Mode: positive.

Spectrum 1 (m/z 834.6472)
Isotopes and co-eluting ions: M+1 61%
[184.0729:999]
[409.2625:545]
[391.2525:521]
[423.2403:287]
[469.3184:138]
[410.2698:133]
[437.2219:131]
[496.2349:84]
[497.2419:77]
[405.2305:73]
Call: Not annotated. Retention time: 375 s. Energy setting: 25.

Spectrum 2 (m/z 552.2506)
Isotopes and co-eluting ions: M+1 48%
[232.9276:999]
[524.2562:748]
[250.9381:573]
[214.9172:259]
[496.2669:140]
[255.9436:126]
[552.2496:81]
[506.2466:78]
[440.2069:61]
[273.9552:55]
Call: Unassigned. Retention time: 374 s. Energy setting: 25.

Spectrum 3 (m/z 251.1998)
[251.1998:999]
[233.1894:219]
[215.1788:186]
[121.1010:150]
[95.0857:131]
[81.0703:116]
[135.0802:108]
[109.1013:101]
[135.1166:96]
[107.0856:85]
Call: Composition C16H27O2+; not identified further. Retention time: 372 s. Energy setting: 25.
Annotated peaks: 251.1998 C16H27O2+ (precursor) | 233.1894 C16H25O+ loss of H2O | 215.1788 C16H23+ loss of 2 H2O | 135.1166 C10H15+ loss of C6H12O2 | 135.0802 C9H11O+ loss of C7H16O | 121.1010 C9H13+ loss of C7H14O2 | 109.1013 C8H13+ loss of C8H14O2 | 107.0856 C8H11+ loss of C8H16O2 | 95.0857 C7H11+ loss of C9H16O2 | 81.0703 C6H9+ loss of C10H18O2

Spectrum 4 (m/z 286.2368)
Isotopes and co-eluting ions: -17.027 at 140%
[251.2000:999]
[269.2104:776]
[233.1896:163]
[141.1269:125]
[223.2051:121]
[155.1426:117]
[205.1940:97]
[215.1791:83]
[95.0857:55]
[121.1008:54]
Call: C16H32NO3+; most likely C16H28O3 as [M+NH4]+. No structure assigned. Retention time: 372 s. Energy setting: 25.
Annotated peaks: 269.2104 C16H29O3+ loss of NH3 | 251.2000 C16H27O2+ loss of H2O + NH3 | 233.1896 C16H25O+ loss of 2 H2O + NH3 | 223.2051 C15H27O+ loss of CH5NO2 | 215.1791 C16H23+ loss of H9NO3 | 155.1426 C10H19O+ loss of C6H13NO2 | 141.1269 C9H17O+ loss of C7H15NO2 | 121.1008 C9H13+ loss of C7H19NO3 | 95.0857 C7H11+ loss of C9H21NO3

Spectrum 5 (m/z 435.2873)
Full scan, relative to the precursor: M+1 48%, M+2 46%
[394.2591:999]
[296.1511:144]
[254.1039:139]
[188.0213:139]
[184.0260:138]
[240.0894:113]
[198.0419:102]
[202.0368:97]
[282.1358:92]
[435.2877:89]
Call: No confident match or formula. Retention time: 372 s. Energy setting: 25.

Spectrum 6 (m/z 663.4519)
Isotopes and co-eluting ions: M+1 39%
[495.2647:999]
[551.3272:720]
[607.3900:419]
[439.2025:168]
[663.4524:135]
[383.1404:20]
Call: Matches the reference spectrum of Tris(2,4-di-tert-butylphenyl)phosphate. Formula C42H63O4P, ion [M+H]+, structure CC(C)(C)c1ccc(OP(=O)(Oc2ccc(C(C)(C)C)cc2C(C)(C)C)Oc2ccc(C(C)(C)C)cc2C(C)(C)C)c(C(C)(C)C)c1. Compound class: Organic acids and derivatives / Organic phosphoric acids and derivatives. Retention time: 371 s. Energy setting: 25.
Annotated peaks: 663.4524 C42H64O4P+ (precursor) | 607.3900 C38H56O4P+ loss of C4H8 | 551.3272 C34H48O4P+ loss of C8H16 | 495.2647 C30H40O4P+ loss of C12H24 | 439.2025 C26H32O4P+ | 383.1404 C22H24O4P+

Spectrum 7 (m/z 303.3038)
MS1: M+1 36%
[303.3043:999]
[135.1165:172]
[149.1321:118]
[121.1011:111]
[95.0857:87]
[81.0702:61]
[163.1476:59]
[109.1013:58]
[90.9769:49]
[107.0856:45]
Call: Composition C22H39+; not identified further. Possibly formed in the source. Retention time: 369 s. Energy setting: 25.
Annotated peaks: 303.3043 C22H39+ (precursor) | 163.1476 C12H19+ loss of C10H20 | 149.1321 C11H17+ loss of C11H22 | 135.1165 C10H15+ loss of C12H24 | 121.1011 C9H13+ loss of C13H26 | 109.1013 C8H13+ loss of C14H26 | 107.0856 C8H11+ loss of C14H28 | 95.0857 C7H11+ | 81.0702 C6H9+

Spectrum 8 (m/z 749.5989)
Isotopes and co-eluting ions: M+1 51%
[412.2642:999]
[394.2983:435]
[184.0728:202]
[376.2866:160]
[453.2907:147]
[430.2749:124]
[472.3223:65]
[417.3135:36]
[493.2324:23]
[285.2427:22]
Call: Not annotated. Retention time: 374 s. Energy setting: 25.

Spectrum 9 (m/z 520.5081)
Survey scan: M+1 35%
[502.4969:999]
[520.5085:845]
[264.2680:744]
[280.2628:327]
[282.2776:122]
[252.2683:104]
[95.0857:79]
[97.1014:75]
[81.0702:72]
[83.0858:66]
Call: Fragments are those of a ceramide. Mass fits Cer 18:1;O2/16:0, C34H67NO3, as [M+H-H2O]+. Retention time: 371 s. Energy setting: 25.
Annotated peaks: 520.5085 C34H66NO2+ (precursor) | 280.2628 C18H34NO+ | 264.2680 C18H34N+ | 252.2683 C17H34N+ | 97.1014 C7H13+ | 95.0857 C7H11+ | 83.0858 C6H11+ | 81.0702 C6H9+

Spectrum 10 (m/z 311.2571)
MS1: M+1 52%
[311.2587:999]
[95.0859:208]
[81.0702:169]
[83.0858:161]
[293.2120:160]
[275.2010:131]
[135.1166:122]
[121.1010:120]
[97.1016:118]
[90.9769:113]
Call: No annotation. Retention time: 376 s. Energy setting: 25.

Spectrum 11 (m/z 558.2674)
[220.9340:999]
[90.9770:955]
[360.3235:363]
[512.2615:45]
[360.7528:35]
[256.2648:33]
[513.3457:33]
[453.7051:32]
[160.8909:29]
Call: Not annotated. Retention time: 375 s. Energy setting: 25.

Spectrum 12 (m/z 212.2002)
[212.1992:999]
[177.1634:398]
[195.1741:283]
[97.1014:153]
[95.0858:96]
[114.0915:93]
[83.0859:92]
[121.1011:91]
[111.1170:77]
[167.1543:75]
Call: No confident match or formula. Retention time: 373 s. Energy setting: 25.

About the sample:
Species: Homo sapiens
Instrument: ABI Sciex 6600 TripleTOF
This injection: genotype: circLARP2 knockout; material: Cultured cells; strain: PLC/PRF/5 (PLC) hepatocellular carcinoma cell line; chromatography: HILIC; ACQUITY UPLC BEH Amide (100 x 2.1mm,1.7um)
Study: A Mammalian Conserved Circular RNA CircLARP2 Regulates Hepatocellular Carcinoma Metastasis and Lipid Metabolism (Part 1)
